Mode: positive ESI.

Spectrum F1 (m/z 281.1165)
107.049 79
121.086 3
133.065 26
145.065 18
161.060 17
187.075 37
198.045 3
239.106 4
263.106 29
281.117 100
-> Composition C18H17O3+; not identified further. Retention 3.3 min.
Peak formulas, by exact mass: 107.049 C7H7O+; 133.065 C9H9O+; 145.065 C10H9O+; 161.060 C10H9O2+; 187.075 C12H11O2+; 239.106 C16H15O2+; 263.106 C18H15O2+; 281.117 C18H17O3+ precursor

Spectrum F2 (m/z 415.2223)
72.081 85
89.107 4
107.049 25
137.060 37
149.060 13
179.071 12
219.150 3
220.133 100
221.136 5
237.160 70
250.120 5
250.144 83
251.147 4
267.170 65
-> C23H31N2O5+; most likely C23H30N2O5 as [M+H]+. No structure assigned. Retention 3.3 min.
Chance of each structure for C23H30N2O5 [M+H]+: COc1cc(CCC(=O)NCCCCNC(=O)CCc2ccc(O)cc2)ccc1O (in silico): 0.20; not listed: 0.80
Peak formulas, by exact mass: 72.081 C4H10N+; 107.049 C7H7O+; 137.060 C8H9O2+; 149.060 C9H9O2+; 179.071 C10H11O3+; 220.133 C13H18NO2+; 237.160 C13H21N2O2+; 250.144 C14H20NO3+; 267.170 C14H23N2O3+

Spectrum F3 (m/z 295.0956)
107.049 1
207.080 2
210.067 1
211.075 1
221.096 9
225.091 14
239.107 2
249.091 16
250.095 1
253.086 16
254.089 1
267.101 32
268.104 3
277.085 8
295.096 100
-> Composition C18H15O4+; not identified further. Retention 3.4 min.
Peak formulas, by exact mass: 107.049 C7H7O+; 207.080 C15H11O+; 211.075 C14H11O2+; 221.096 C16H13O+; 225.091 C15H13O2+; 239.107 C16H15O2+; 249.091 C17H13O2+; 253.086 C16H13O3+; 267.101 C17H15O3+; 277.085 C18H13O3+; 295.096 C18H15O4+ precursor

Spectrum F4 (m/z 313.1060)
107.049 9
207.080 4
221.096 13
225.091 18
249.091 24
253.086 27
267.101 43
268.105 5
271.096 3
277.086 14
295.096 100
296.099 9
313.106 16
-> C18H17O5+; most likely C18H16O5 as [M+H]+. No structure assigned. Retention 3.4 min.
Peak formulas, by exact mass: 107.049 C7H7O+; 221.096 C16H13O+; 225.091 C15H13O2+; 249.091 C17H13O2+; 253.086 C16H13O3+; 267.101 C17H15O3+; 277.086 C18H13O3+; 295.096 C18H15O4+; 313.106 C18H17O5+ precursor

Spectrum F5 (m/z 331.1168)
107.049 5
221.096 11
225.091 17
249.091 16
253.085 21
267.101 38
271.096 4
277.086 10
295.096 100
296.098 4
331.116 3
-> C18H19O6+; most likely C18H18O6 as [M+H]+. No structure assigned. Retention 3.4 min.
Chance of each structure for C18H18O6 [M+H]+: O=C(O)CCc1ccc(O)c(-c2cc(CCC(=O)O)ccc2O)c1: 0.26; O=C(O)CCc1ccc(Oc2cc(CCC(=O)O)ccc2O)cc1: 0.08; not listed: 0.66
Peak formulas, by exact mass: 107.049 C7H7O+; 221.096 C16H13O+; 225.091 C15H13O2+; 249.091 C17H13O2+; 267.101 C17H15O3+; 277.086 C18H13O3+; 295.096 C18H15O4+; 331.116 C18H19O6+ precursor

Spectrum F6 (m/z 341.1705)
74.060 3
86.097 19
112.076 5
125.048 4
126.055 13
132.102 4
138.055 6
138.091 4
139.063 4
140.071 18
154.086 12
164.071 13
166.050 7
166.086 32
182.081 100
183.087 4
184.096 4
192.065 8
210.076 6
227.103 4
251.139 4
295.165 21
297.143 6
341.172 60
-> Composition C16H25N2O6+; not identified further. Retention 3.5 min.
Peak formulas, by exact mass: 86.097 C5H12N+; 112.076 C6H10NO+; 126.055 C6H8NO2+; 132.102 C6H14NO2+; 138.055 C7H8NO2+; 140.071 C7H10NO2+; 154.086 C8H12NO2+; 164.071 C9H10NO2+; 166.050 C8H8NO3+; 166.086 C9H12NO2+; 182.081 C9H12NO3+; 192.065 C10H10NO3+; 210.076 C10H12NO4+; 251.139 C13H19N2O3+; 295.165 C15H23N2O4+; 297.143 C14H21N2O5+; 341.172 C16H25N2O6+ precursor

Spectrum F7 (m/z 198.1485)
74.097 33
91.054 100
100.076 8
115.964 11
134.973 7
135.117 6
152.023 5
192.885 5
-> Composition C11H20NO2+; not identified further. Class: Benzene and substituted derivatives. Retention 3.6 min.
Peak formulas, by exact mass: 74.097 C4H12N+; 91.054 C7H7+; 100.076 C5H10NO+; 135.117 C10H15+

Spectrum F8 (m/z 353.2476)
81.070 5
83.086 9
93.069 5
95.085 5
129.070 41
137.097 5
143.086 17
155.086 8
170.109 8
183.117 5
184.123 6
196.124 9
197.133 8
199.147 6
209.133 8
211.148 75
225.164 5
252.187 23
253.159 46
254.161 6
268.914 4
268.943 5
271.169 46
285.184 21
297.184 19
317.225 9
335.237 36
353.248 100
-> Composition C24H33O2+; not identified further. Retention 3.6 min.
Peak formulas, by exact mass: 81.070 C6H9+; 83.086 C6H11+; 93.069 C7H9+; 95.085 C7H11+; 129.070 C10H9+; 143.086 C11H11+; 155.086 C12H11+; 170.109 C13H14+•; 183.117 C14H15+; 196.124 C15H16+•; 197.133 C15H17+; 199.147 C15H19+; 209.133 C16H17+; 211.148 C16H19+; 225.164 C17H21+; 252.187 C19H24+•; 253.159 C18H21O+; 271.169 C18H23O2+; 285.184 C19H25O2+; 297.184 C20H25O2+; 335.237 C24H31O+; 353.248 C24H33O2+ precursor

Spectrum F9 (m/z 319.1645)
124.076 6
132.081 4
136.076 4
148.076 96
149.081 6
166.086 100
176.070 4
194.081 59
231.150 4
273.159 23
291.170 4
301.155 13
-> C17H23N2O4+; most likely C17H22N2O4 as [M+H]+. No structure assigned. Retention 3.6 min.
Peak formulas, by exact mass: 124.076 C7H10NO+; 148.076 C9H10NO+; 166.086 C9H12NO2+; 176.070 C10H10NO2+; 194.081 C10H12NO3+; 273.159 C16H21N2O2+; 301.155 C17H21N2O3+

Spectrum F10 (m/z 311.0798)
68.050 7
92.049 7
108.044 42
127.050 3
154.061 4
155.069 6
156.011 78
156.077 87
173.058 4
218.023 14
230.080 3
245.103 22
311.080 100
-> [M+H]+ of Sulfadimethoxine (C12H14N4O4S); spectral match. c1cc(N)ccc1S(=O)(=O)Nc1cc(OC)nc(OC)n1 Alternative with the same formula: Sulfadoxine (COc1ncnc(NS(=O)(=O)c2ccc(N)cc2)c1OC). Retention 3.6 min.
Peak formulas, by exact mass: 92.049 C6H6N+; 108.044 C6H6NO+; 127.050 C5H7N2O2+; 154.061 C6H8N3O2+; 156.011 C6H6NO2S+; 156.077 C6H10N3O2+; 218.023 C6H8N3O4S+; 245.103 C12H13N4O2+; 311.080 C12H15N4O4S+ precursor

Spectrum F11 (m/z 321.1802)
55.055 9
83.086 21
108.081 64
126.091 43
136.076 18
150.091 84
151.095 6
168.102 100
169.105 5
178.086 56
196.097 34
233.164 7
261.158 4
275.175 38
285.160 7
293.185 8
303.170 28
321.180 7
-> C17H25N2O4+; most likely C17H24N2O4 as [M+H]+. No structure assigned. Retention 3.7 min.
Peak formulas, by exact mass: 55.055 C4H7+; 83.086 C6H11+; 108.081 C7H10N+; 126.091 C7H12NO+; 136.076 C8H10NO+; 150.091 C9H12NO+; 168.102 C9H14NO2+; 178.086 C10H12NO2+; 196.097 C10H14NO3+; 233.164 C14H21N2O+; 275.175 C16H23N2O2+; 285.160 C17H21N2O2+; 293.185 C16H25N2O3+; 303.170 C17H23N2O3+; 321.180 C17H25N2O4+ precursor

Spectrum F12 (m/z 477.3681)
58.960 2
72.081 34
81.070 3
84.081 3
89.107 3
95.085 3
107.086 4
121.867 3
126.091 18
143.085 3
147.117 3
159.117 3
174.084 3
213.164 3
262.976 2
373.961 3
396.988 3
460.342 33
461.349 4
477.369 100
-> Composition C28H49N2O4+; not identified further. Retention 3.8 min.
Peak formulas, by exact mass: 72.081 C4H10N+; 81.070 C6H9+; 84.081 C5H10N+; 89.107 C4H13N2+; 95.085 C7H11+; 107.086 C8H11+; 126.091 C7H12NO+; 143.085 C11H11+; 147.117 C11H15+; 159.117 C12H15+; 213.164 C16H21+; 460.342 C28H46NO4+; 461.349 C28H47NO4+•; 477.369 C28H49N2O4+ precursor

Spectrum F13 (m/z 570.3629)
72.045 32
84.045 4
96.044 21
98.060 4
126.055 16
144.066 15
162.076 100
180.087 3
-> Composition C30H52NO9+; not identified further. Class: Steroids and steroid derivatives. Retention 3.8 min.
Peak formulas, by exact mass: 72.045 C3H6NO+; 96.044 C5H6NO+; 98.060 C5H8NO+; 126.055 C6H8NO2+; 144.066 C6H10NO3+; 162.076 C6H12NO4+

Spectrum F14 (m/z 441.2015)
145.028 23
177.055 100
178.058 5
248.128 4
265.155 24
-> Neutral formula C24H28N2O6 ([M+H]+); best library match Diferuloyl putrescine, SMILES COc1cc(C=CC(=O)NCCCCNC(=O)C=Cc2ccc(O)c(OC)c2)ccc1O. Retention 3.8 min.
Peak formulas, by exact mass: 145.028 C9H5O2+; 177.055 C10H9O3+ feruloyl acylium; 248.128 C14H18NO3+ (*CCCCNC(=O)C=Cc1ccc(O)c(OC)c1); 265.155 C14H21N2O3+ (*NCCCCNC(=O)C=Cc1ccc(O)c(OC)c1)

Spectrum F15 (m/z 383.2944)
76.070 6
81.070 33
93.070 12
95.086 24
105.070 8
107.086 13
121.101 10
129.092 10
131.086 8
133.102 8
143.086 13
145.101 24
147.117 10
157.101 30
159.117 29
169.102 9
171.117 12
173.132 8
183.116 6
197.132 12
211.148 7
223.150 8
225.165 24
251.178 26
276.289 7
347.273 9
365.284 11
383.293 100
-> Composition C26H39O2+; not identified further. Class: Steroids and steroid derivatives. Retention 3.9 min.
Peak formulas, by exact mass: 81.070 C6H9+; 93.070 C7H9+; 95.086 C7H11+; 105.070 C8H9+; 107.086 C8H11+; 121.101 C9H13+; 129.092 C7H13O2+; 131.086 C10H11+; 133.102 C10H13+; 143.086 C11H11+; 145.101 C11H13+; 147.117 C11H15+; 157.101 C12H13+; 159.117 C12H15+; 169.102 C13H13+; 171.117 C13H15+; 173.132 C13H17+; 183.116 C14H15+; 197.132 C15H17+; 211.148 C16H19+; 251.178 C19H23+; 347.273 C26H35+; 365.284 C26H37O+; 383.293 C26H39O2+ precursor

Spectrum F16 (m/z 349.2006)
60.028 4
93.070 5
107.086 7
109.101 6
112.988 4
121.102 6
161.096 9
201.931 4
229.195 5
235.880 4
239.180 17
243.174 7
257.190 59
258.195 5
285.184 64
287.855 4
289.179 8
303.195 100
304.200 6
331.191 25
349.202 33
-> C20H29O5+; most likely C20H28O5 as [M+H]+. No structure assigned. Retention 3.9 min.
Chance of each structure for C20H28O5 [M+H]+: Gibberellin A53, C=C1CC23CC1(O)CCC2C1(C)CCCC(C)(C(=O)O)C1C3C(=O)O: 0.14; C=C1C(=O)OC23CCC4C(C)(C(=O)O)CCCC4(C)C2CCC1(O)C3: 0.09; not listed: 0.77
Peak formulas, by exact mass: 93.070 C7H9+; 107.086 C8H11+; 109.101 C8H13+; 121.102 C9H13+; 161.096 C11H13O+; 229.195 C17H25+; 239.180 C18H23+; 243.174 C17H23O+; 257.190 C18H25O+; 285.184 C19H25O2+; 289.179 C18H25O3+; 303.195 C19H27O3+; 331.191 C20H27O4+; 349.202 C20H29O5+ precursor

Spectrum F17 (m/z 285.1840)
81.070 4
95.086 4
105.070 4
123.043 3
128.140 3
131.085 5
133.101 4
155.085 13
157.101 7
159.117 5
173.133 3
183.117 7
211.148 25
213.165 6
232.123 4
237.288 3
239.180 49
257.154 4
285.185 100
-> Composition C19H25O2+; not identified further. Retention 3.9 min.
Peak formulas, by exact mass: 81.070 C6H9+; 95.086 C7H11+; 105.070 C8H9+; 131.085 C10H11+; 133.101 C10H13+; 155.085 C12H11+; 157.101 C12H13+; 159.117 C12H15+; 173.133 C13H17+; 183.117 C14H15+; 211.148 C16H19+; 213.165 C16H21+; 239.180 C18H23+; 257.154 C17H21O2+; 285.185 C19H25O2+ precursor

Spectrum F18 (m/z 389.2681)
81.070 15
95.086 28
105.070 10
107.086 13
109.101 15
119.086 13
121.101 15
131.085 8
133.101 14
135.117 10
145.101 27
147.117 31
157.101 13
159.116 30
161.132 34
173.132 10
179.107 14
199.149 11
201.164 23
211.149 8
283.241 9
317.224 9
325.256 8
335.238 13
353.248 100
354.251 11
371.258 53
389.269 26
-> Composition C24H37O4+; not identified further. Retention 4.0 min.
Chance of each structure for C24H36O4 [M+H]+: 3,12-Diketocholanic acid, CC(CCC(=O)O)C1CCC2C3CCC4CC(=O)CCC4(C)C3CC(=O)C12C: 0.10; 3,6-Diketocholanic acid, CC(CCC(=O)O)C1CCC2C3CC(=O)C4CC(=O)CCC4(C)C3CCC12C: 0.08; CC(CC(=O)C(=O)O)C1CCC2C3CC=C4CC(O)CCC4(C)C3CCC12C (in silico): 0.08; CC1(O)CCC2(C)C(CCC3C2CCC2(C)C(C4=COC(=O)C4)CCC32O)C1: 0.03; 3beta-Hydroxy-19-oxochol-5-en-24-oic Acid, CC(CCC(=O)O)C1CCC2C3CC=C4CC(O)CCC4(C=O)C3CCC12C: 0.03; not listed: 0.68
Peak formulas, by exact mass: 81.070 C6H9+; 95.086 C7H11+; 105.070 C8H9+; 107.086 C8H11+; 109.101 C8H13+; 119.086 C9H11+; 121.101 C9H13+; 131.085 C10H11+; 133.101 C10H13+; 135.117 C10H15+; 145.101 C11H13+; 147.117 C11H15+; 157.101 C12H13+; 159.116 C12H15+; 161.132 C12H17+; 173.132 C13H17+; 179.107 C11H15O2+; 201.164 C15H21+; 283.241 C21H31+; 335.238 C24H31O+; 353.248 C24H33O2+; 371.258 C24H35O3+; 389.269 C24H37O4+ precursor

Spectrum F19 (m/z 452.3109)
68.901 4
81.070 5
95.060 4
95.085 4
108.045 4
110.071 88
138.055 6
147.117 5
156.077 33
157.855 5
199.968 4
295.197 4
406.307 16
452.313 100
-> C24H42N3O5+; most likely C24H41N3O5 as [M+H]+. No structure assigned. Retention 4.0 min.
Chance of each structure for C24H41N3O5 [M+H]+: O=C(O)CCCCCCCCCCCCCCCCC(=O)NC(Cc1cnc[nH]1)C(=O)O (in silico): 0.09; O=C(CCCCCCCC1OC1CCCCCCCCO)NC(Cc1cnc[nH]1)C(=O)O (in silico): 0.05; not listed: 0.86
Peak formulas, by exact mass: 81.070 C6H9+; 95.060 C5H7N2+; 95.085 C7H11+; 108.045 C6H6NO+; 110.071 C5H8N3+; 138.055 C7H8NO2+; 147.117 C11H15+; 156.077 C6H10N3O2+; 406.307 C23H40N3O3+; 452.313 C24H42N3O5+ precursor

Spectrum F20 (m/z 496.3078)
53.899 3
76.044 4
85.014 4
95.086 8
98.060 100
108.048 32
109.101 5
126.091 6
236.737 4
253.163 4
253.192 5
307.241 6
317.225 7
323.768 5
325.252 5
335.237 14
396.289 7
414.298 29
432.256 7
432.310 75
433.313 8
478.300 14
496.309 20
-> C27H46NO5S+; most likely C27H45NO5S as [M+H]+. No structure assigned. Retention 4.0 min.
Chance of each structure for C27H45NO5S [M+H]+: CC(CCC(=O)NCCS(C)=O)C1CCC2C3C(O)CC4CC(O)CCC4(C)C3CC(=O)C12C (in silico): 0.14; not listed: 0.86
Peak formulas, by exact mass: 95.086 C7H11+; 98.060 C5H8NO+; 108.048 C3H10NOS+; 109.101 C8H13+; 126.091 C7H12NO+; 253.163 C15H25OS+; 317.225 C24H29+; 325.252 C23H33O+; 335.237 C24H31O+; 396.289 C26H38NO2+; 432.256 C25H38NO3S+; 432.310 C26H42NO4+; 478.300 C27H44NO4S+; 496.309 C27H46NO5S+ precursor

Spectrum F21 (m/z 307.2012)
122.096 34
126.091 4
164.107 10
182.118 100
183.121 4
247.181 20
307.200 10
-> Ion formula probably C17H27N2O3+. Retention 4.1 min.
Peak formulas, by exact mass: 122.096 C8H12N+; 164.107 C10H14NO+; 182.118 C10H16NO2+; 247.181 C15H23N2O+; 307.200 C17H27N2O3+ precursor

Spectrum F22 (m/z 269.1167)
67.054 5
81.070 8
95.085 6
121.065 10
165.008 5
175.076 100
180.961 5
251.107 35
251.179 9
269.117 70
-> Composition C17H17O3+; not identified further. Retention 4.1 min.
Peak formulas, by exact mass: 67.054 C5H7+; 81.070 C6H9+; 95.085 C7H11+; 121.065 C8H9O+; 175.076 C11H11O2+; 251.107 C17H15O2+; 269.117 C17H17O3+ precursor

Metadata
Source: Rattus norvegicus
Mass spectrometer: Q Exactive
Preparation in this study: Fecal extracts analysed by reversed-phase C18 LC-MS/MS on a Q Exactive in positive mode.
Treatment: prebiotic diet
Material: feces
Title: ONR Primary - Rat - fecal
Keywords: ONR, Stool, metabolomics, sleep, GNPS
